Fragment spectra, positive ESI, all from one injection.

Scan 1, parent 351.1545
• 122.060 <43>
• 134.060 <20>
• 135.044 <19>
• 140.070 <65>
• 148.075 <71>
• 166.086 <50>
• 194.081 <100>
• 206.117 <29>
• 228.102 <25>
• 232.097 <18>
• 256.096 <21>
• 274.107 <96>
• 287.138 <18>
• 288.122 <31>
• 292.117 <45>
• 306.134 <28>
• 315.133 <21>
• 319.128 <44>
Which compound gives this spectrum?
Main product ions: 274.107 C15H16NO4+, 194.081 C10H12NO3+, 148.075 C9H10NO+. Ion C17H23N2O6+, likely [M+H]+ of C17H22N2O6; structure open. (p = 0.72). CE 27.5.

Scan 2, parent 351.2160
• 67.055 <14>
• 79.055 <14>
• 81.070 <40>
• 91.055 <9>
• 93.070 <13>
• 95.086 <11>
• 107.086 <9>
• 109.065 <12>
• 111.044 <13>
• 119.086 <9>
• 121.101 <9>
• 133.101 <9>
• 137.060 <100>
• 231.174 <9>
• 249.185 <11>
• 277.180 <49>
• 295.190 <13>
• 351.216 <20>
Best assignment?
Main product ions: 277.180 C17H25O3+, 137.060 C8H9O2+, 81.070 C6H9+, 67.055 C5H7+. Composition C20H31O5+; not identified further. (p = 0.99). CE 27.5.

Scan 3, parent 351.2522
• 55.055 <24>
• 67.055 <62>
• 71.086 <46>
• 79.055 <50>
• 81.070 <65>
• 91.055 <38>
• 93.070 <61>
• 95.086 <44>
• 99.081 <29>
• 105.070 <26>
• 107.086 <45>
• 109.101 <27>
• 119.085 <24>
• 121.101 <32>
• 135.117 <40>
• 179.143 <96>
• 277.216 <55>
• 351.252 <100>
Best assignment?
Fragments: 179.143 C12H19O+, 81.070 C6H9+, 67.055 C5H7+. Composition C21H35O4+; not identified further. (p = 1.00). CE 27.5.

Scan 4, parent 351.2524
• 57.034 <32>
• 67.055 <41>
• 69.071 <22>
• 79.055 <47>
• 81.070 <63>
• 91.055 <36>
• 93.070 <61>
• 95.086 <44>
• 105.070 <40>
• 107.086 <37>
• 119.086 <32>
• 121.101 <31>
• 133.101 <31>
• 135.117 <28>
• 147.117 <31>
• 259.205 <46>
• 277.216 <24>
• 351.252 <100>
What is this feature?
Assigned ions: 93.070 C7H9+, 81.070 C6H9+, 79.055 C6H7+. Composition C21H35O4+; not identified further. (p = 1.00). CE 27.5.

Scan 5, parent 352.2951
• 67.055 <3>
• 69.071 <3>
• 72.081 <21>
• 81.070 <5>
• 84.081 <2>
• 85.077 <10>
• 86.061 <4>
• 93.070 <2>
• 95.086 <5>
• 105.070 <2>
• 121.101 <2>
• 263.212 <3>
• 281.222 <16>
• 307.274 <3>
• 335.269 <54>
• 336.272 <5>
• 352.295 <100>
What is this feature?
Fragment formulas: 335.269 C20H35N2O2+, 72.081 C4H10N+. Ion C20H38N3O2+, likely [M+H]+ of C20H37N3O2; structure open. (p = 0.72). CE 27.5.

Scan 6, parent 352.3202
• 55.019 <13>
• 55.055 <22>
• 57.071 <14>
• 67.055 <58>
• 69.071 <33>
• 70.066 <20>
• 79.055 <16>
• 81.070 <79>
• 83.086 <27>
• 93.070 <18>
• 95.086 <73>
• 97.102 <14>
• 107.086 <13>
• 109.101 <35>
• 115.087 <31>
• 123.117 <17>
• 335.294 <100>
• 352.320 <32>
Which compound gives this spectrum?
Composition C22H42NO2+; not identified further. (p = 1.00). CE 27.5.

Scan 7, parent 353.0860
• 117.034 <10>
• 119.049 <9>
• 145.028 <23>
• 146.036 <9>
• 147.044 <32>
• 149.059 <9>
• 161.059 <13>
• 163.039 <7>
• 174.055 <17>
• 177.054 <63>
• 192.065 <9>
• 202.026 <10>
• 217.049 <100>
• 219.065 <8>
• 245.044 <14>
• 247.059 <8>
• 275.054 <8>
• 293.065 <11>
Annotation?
Peaks explained: 217.049 C12H9O4+, 177.054 C10H9O3+. Ion C16H17O9+, likely [M+H]+ of C16H16O9; structure open. (p = 0.92). CE 27.5.

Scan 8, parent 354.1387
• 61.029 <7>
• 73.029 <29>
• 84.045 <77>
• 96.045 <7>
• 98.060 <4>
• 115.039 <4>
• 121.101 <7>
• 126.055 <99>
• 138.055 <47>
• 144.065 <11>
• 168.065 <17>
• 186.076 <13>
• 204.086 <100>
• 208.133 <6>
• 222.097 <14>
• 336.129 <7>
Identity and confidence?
Main product ions: 204.086 C8H14NO5+, 126.055 C6H8NO2+. Composition C13H24NO10+; not identified further. (p = 1.00). CE 27.5.

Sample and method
Source given for the study: Pithecellobium dulce
MS platform: Q Exactive
Project: Reference metabolome of Pithecellobium dulce, several tissues, redundant spectra removed
